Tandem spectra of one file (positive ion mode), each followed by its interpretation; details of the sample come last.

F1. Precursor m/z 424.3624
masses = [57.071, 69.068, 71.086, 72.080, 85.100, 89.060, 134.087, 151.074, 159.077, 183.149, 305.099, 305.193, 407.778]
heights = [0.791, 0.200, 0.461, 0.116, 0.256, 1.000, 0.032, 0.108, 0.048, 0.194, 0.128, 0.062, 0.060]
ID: Laureth-5, CCCCCCCCCCCCOCCOCCOCCOCCOCCO or a close isomer (C22H46O6, [M+NH4]+). (p = 0.90). It comes off at 4.7 min.
Peaks: m/z 57.071 C4H9+ | m/z 71.086 C5H11+ | m/z 85.100 C6H13+
Candidates for C22H46O6 [M+NH4]+, with the chance of each: Laureth-5, CCCCCCCCCCCCOCCOCCOCCOCCOCCO 0.43 | CCCCCCCCC(C)CCOCCOCCOCCOCCOCCO 0.05 | CCCCCCC(C)CCCCOCCOCCOCCOCCOCCO 0.04 | CCCCCC(C)CCCCCOCCOCCOCCOCCOCCO 0.04 | none of these 0.44

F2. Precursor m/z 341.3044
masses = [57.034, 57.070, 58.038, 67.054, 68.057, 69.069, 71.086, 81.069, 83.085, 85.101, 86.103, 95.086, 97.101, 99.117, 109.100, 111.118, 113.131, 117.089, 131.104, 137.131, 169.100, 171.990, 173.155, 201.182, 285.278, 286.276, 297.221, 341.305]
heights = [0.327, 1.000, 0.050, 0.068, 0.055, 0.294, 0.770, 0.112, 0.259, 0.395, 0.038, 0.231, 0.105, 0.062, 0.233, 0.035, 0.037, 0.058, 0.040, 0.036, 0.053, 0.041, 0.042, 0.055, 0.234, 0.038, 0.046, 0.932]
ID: Composition C21H41O3+; not identified further. Class: Glycerolipids. (p = 1.00). It comes off at 7.7 min.
Peaks: m/z 57.034 C3H5O+ | m/z 57.070 C4H9+ | m/z 67.054 C5H7+ | m/z 69.069 C5H9+ | m/z 71.086 C5H11+ | m/z 81.069 C6H9+ | m/z 83.085 C6H11+ | m/z 85.101 C6H13+ | m/z 97.101 C7H13+ | m/z 99.117 C7H15+ | m/z 109.100 C8H13+ | m/z 285.278 C18H37O2+ (C3H4O lost) | m/z 341.305 C21H41O3+ precursor

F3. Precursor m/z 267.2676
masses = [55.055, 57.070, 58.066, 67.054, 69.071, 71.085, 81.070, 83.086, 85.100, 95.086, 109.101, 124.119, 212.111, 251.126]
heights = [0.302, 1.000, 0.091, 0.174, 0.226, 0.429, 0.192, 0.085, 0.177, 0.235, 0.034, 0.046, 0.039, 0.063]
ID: Composition C18H35O+; not identified further. (p = 1.00). It comes off at 7.7 min.
Peaks: m/z 55.055 C4H7+ | m/z 57.070 C4H9+ | m/z 67.054 C5H7+ | m/z 69.071 C5H9+ | m/z 71.085 C5H11+ | m/z 81.070 C6H9+ | m/z 83.086 C6H11+ | m/z 95.086 C7H11+

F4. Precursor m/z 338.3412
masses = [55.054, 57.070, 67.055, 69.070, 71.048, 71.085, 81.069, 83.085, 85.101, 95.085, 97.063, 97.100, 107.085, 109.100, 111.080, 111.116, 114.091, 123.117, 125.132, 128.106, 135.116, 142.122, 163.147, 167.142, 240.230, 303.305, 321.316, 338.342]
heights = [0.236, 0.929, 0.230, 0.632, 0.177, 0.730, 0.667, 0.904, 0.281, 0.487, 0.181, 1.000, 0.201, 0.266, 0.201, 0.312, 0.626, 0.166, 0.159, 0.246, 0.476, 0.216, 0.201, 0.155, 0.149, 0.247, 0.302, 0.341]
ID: C22H43NO, seen as [M+H]+: FA 22:1 amide. It comes off at 8.7 min.
Peaks: m/z 55.054 C4H7+ | m/z 57.070 C4H9+ | m/z 67.055 C5H7+ | m/z 69.070 C5H9+ | m/z 71.085 C5H11+ | m/z 81.069 C6H9+ | m/z 83.085 C6H11+ | m/z 85.101 C6H13+ | m/z 95.085 C7H11+ | m/z 97.100 C7H13+ | m/z 107.085 C8H11+ | m/z 111.080 C7H11O+ | m/z 111.116 C8H15+ | m/z 114.091 C6H12NO+ | m/z 123.117 C9H15+ | m/z 125.132 C9H17+ | m/z 128.106 C7H14NO+ | m/z 135.116 C10H15+ | m/z 142.122 C8H16NO+ | m/z 303.305 C22H39+ (H2O + NH3 lost) | m/z 321.316 C22H41O+ (NH3 lost) | m/z 338.342 C22H44NO+ precursor

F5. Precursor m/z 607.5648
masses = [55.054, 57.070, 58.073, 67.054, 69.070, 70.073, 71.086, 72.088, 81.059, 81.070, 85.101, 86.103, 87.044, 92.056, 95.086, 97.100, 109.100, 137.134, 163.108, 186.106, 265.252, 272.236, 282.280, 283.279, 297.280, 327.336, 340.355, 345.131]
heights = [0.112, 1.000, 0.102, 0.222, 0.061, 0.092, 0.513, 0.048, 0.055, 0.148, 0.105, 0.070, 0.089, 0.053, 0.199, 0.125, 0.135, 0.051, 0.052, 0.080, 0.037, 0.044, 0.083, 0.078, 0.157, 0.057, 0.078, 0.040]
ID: Composition C39H75O4+; not identified further. (p = 0.96). It comes off at 9.9 min.
Peaks: m/z 55.054 C4H7+ | m/z 57.070 C4H9+ | m/z 67.054 C5H7+ | m/z 69.070 C5H9+ | m/z 71.086 C5H11+ | m/z 81.070 C6H9+ | m/z 85.101 C6H13+ | m/z 87.044 C4H7O2+ | m/z 95.086 C7H11+ | m/z 109.100 C8H13+ | m/z 297.280 C19H37O2+

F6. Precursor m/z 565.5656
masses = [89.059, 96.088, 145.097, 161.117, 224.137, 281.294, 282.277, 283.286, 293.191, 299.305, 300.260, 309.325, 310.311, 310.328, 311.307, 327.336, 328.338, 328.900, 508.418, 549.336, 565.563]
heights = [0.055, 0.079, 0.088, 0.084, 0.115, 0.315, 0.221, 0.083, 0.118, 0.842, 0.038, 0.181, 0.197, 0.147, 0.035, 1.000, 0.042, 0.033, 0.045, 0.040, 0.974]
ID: Likely formula C36H72N2O2 ([M+H]+, ion C36H73N2O2+). (p = 0.96). It comes off at 9.9 min.
Peaks: m/z 145.097 C6H13N2O2+ | m/z 281.294 C18H37N2+ | m/z 299.305 C18H39N2O+ | m/z 309.325 C20H41N2+ | m/z 310.311 C20H40NO+ | m/z 327.336 C20H43N2O+ | m/z 565.563 C36H73N2O2+ precursor
Candidates for C36H72N2O2 [M+H]+, with the chance of each: N-[2-(hexadecanoylamino)ethyl]octadecanamide, CCCCCCCCCCCCCCCCCC(=O)NCCNC(=O)CCCCCCCCCCCCCCC 0.48 | CCCCCCCCCCCCCCCCCC(=O)NC(C)NC(=O)CCCCCCCCCCCCCCC (in silico) 0.03 | none of these 0.49

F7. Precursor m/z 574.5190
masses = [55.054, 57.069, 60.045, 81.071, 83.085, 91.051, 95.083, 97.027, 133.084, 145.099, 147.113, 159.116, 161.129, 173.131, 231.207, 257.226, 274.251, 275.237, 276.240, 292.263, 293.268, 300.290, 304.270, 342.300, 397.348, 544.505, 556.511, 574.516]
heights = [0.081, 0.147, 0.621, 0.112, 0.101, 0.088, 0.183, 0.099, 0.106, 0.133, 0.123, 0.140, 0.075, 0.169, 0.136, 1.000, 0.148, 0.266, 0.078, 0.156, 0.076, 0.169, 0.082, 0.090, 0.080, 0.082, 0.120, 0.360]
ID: Composition C37H68NO3+; not identified further. (p = 0.93). It comes off at 10.0 min.
Peaks: m/z 55.054 C4H7+ | m/z 57.069 C4H9+ | m/z 60.045 C2H6NO+ | m/z 81.071 C6H9+ | m/z 83.085 C6H11+ | m/z 159.116 C12H15+ | m/z 173.131 C13H17+ | m/z 257.226 C19H29+ | m/z 274.251 C19H32N+ | m/z 275.237 C19H31O+ | m/z 292.263 C19H34NO+ | m/z 300.290 C18H38NO2+ | m/z 342.300 C20H40NO3+ | m/z 556.511 C37H66NO2+ (H2O lost) | m/z 574.516 C37H68NO3+ precursor

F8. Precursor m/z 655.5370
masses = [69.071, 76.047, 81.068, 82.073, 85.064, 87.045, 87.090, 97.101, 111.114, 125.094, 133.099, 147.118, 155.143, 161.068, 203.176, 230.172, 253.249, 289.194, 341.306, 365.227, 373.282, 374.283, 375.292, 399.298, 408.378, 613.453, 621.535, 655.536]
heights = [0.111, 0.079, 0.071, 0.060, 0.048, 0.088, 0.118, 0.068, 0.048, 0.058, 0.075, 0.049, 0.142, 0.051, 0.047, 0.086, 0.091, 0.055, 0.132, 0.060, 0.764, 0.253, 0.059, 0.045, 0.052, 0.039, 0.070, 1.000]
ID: Composition C39H72N2NaO4+; not identified further. Another ion of the same compound would help confirm this. (p = 0.95). It comes off at 12.1 min.
Peaks: m/z 69.071 C5H9+ | m/z 85.064 C5H9O+ | m/z 97.101 C7H13+ | m/z 125.094 C6H14NaO+ | m/z 147.118 C11H15+ | m/z 155.143 C10H19O+ | m/z 161.068 C7H10N2NaO+ | m/z 203.176 C10H23N2O2+ | m/z 341.306 C21H41O3+ | m/z 373.282 C21H38N2NaO2+ | m/z 399.298 C23H40N2NaO2+ | m/z 655.536 C39H72N2NaO4+ precursor

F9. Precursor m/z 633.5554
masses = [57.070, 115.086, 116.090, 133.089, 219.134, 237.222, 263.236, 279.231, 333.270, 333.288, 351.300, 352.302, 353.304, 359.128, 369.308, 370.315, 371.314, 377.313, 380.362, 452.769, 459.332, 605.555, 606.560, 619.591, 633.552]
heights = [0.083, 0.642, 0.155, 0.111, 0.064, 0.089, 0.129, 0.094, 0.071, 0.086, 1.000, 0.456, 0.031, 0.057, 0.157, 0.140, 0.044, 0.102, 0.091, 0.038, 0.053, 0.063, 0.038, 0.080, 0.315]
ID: Composition C39H73N2O4+; not identified further. (p = 0.98). It comes off at 12.2 min.
Peaks: m/z 57.070 C4H9+ | m/z 115.086 C5H11N2O+ | m/z 219.134 C9H19N2O4+ | m/z 237.222 C16H29O+ | m/z 263.236 C18H31O+ | m/z 279.231 C18H31O2+ | m/z 333.288 C21H37N2O+ | m/z 351.300 C21H39N2O2+ | m/z 633.552 C39H73N2O4+ precursor

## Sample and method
Source: Tunicata
MS platform: 6545 Q-TOF LC/MS
Preparation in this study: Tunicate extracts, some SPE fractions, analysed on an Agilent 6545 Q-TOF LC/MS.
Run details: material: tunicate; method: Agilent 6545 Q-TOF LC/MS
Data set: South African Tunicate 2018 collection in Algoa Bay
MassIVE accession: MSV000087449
